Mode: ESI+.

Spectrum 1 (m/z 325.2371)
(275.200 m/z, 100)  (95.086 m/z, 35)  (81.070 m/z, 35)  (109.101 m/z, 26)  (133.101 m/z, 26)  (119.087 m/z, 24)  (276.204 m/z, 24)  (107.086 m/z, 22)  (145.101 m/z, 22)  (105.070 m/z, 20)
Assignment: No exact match. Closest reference: FA 18:2;O3 ([M+H-H2O]+ 311.2217), shifted by +14.0157 (+CH2). Ion formula C19H33O4+. Most simply one more CH2 (methylated form or homolog), position undetermined. Treat the relationship as a lead only. Elutes at 4.2 min.
Fragment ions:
  275.200 C18H27O2+
  145.101 C11H13+
  133.101 C10H13+
  109.101 C8H13+
  107.086 C8H11+
  105.070 C8H9+
  95.086 C7H11+
  81.070 C6H9+

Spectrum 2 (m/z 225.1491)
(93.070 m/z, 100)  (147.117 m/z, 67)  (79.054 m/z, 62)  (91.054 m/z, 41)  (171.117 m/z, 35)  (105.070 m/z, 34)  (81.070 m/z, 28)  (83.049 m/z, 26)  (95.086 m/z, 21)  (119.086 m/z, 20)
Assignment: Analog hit: Brassylic acid | O=C(O)CCCCCCCCCCCC(=O)O | [M+H-H2O]+ | delta -2.0157 | -H2. That gives C13H21O3+. The scaffold is a hypothesis. Elutes at 4.3 min.
Fragment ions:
  171.117 C13H15+
  147.117 C11H15+
  119.086 C9H11+
  105.070 C8H9+
  95.086 C7H11+
  93.070 C7H9+
  91.054 C7H7+
  83.049 C5H7O+
  81.070 C6H9+
  79.054 C6H7+

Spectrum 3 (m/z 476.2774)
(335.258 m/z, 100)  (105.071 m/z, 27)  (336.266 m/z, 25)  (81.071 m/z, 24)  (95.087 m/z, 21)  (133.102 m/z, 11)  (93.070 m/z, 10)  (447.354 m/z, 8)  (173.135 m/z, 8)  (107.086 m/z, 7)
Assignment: Lipid: LPE 18:3 (C23H42NO7P, [M+H]+). Elutes at 4.2 min.
Fragment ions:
  336.266 C17H39NO3P+
  335.258 C21H35O3+
  107.086 C8H11+
  93.070 C7H9+

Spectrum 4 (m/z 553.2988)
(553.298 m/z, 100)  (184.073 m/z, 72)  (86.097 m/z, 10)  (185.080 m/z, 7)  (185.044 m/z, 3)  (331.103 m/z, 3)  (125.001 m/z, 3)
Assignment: Unassigned. Elutes at 4.4 min.

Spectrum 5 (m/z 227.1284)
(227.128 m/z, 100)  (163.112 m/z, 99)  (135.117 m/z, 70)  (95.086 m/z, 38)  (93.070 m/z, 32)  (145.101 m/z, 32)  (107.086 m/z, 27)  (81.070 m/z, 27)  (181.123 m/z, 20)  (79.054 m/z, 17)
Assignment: Composition C12H19O4+; not identified further. Confidence 1.00. Elutes at 4.2 min.
Fragment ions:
  227.128 C12H19O4+ (precursor)
  181.123 C11H17O2+
  163.112 C11H15O+
  145.101 C11H13+
  135.117 C10H15+
  107.086 C8H11+
  95.086 C7H11+
  93.070 C7H9+
  81.070 C6H9+
  79.054 C6H7+

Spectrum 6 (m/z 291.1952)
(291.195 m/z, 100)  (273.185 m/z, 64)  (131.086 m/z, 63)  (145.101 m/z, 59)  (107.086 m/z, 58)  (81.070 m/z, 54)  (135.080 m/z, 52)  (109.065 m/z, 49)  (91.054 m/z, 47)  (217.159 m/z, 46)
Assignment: Composition C18H27O3+; not identified further. Confidence 1.00. Elutes at 4.3 min.
Fragment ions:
  291.195 C18H27O3+ (precursor)
  273.185 C18H25O2+
  217.159 C15H21O+
  145.101 C11H13+
  135.080 C9H11O+
  131.086 C10H11+
  109.065 C7H9O+
  107.086 C8H11+
  91.054 C7H7+
  81.070 C6H9+

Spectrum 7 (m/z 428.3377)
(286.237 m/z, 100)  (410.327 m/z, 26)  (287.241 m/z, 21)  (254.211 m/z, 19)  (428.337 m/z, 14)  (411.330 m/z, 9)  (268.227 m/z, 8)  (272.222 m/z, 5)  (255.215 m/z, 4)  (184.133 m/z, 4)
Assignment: Best ion formula, uncertain: C24H46NO5+. Confidence 0.51. Elutes at 4.3 min.
Fragment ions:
  428.337 C24H46NO5+ (precursor)
  410.327 C24H44NO4+
  286.237 C16H32NO3+
  272.222 C15H30NO3+
  268.227 C16H30NO2+
  254.211 C15H28NO2+

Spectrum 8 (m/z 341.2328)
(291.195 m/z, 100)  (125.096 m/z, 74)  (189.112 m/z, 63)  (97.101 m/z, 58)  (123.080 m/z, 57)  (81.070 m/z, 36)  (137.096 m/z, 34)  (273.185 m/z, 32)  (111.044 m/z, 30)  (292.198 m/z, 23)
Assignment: Composition C19H33O5+; not identified further. Confidence 0.99. Elutes at 4.4 min.
Fragment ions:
  291.195 C18H27O3+
  273.185 C18H25O2+
  189.112 C9H17O4+
  137.096 C9H13O+
  125.096 C8H13O+
  123.080 C8H11O+
  111.044 C6H7O2+
  97.101 C7H13+
  81.070 C6H9+

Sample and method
Organism or sample type: Zea mays with Bacillus subtilis
MS platform: Q-Exactive
Preparation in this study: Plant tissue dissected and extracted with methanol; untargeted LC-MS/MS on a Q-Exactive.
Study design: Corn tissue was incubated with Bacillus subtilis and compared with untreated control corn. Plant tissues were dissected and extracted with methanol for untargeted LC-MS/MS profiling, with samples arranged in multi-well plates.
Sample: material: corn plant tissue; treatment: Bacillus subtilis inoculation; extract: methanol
Project: Corn-Bacillus Interaction V
Tags: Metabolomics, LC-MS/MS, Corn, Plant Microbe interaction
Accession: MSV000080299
